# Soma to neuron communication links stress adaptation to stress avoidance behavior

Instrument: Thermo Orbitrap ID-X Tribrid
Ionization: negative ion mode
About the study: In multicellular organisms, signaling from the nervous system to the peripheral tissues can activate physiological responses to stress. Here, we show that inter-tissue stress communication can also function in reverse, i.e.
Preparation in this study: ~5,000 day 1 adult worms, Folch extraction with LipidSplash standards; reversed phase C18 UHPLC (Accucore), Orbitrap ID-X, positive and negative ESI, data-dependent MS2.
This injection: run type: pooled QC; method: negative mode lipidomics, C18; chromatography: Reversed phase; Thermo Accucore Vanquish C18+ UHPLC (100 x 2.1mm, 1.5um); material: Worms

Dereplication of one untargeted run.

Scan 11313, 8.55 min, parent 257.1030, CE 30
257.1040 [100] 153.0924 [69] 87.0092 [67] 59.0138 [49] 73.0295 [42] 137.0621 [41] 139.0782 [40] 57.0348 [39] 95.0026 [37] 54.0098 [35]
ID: Ion formula C12H17O6-; adduct and structure open. Estimated probability 0.99.
Peaks: 257.1040 C12H17O6- (precursor); 153.0924 C9H13O2-; 87.0092 C3H3O3-; 73.0295 C3H5O2-; 59.0138 C2H3O2-; 57.0348 C3H5O-

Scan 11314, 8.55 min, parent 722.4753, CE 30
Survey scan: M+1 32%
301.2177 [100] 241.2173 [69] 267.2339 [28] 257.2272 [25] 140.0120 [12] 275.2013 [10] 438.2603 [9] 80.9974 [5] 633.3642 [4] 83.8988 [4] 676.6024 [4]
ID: Lipid: PE 15:0_20:5 (C40H70NO8P, [M-H]-). Double-bond positions are not determined.
Peaks: 301.2177 C20H29O2-; 275.2013 C18H27O2-; 267.2339 C17H31O2-; 257.2272 C19H29-; 241.2173 C15H29O2-; 140.0120 C2H7NO4P-; 80.9974 C4HO2-

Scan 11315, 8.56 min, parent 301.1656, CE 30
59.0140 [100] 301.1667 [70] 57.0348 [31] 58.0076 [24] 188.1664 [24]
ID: Ion formula C15H25O6-; adduct and structure open. Estimated probability 0.90.
Peaks: 301.1667 C15H25O6- (precursor); 59.0140 C2H3O2-; 57.0348 C3H5O-

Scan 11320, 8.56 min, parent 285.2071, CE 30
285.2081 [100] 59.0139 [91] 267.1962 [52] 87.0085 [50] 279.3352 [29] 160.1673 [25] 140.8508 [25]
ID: Ion formula C16H29O4-; adduct and structure open. Estimated probability 1.00.
Peaks: 285.2081 C16H29O4- (precursor); 267.1962 C16H27O3- (H2O lost); 87.0085 C3H3O3-; 59.0139 C2H3O2-

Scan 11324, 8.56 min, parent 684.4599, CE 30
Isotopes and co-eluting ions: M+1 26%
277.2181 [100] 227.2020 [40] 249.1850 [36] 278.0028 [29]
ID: [M-H]- of PE 32:3, C37H68NO8P. Estimated probability 0.96.
Peaks: 277.2181 C18H29O2-; 227.2020 C14H27O2-
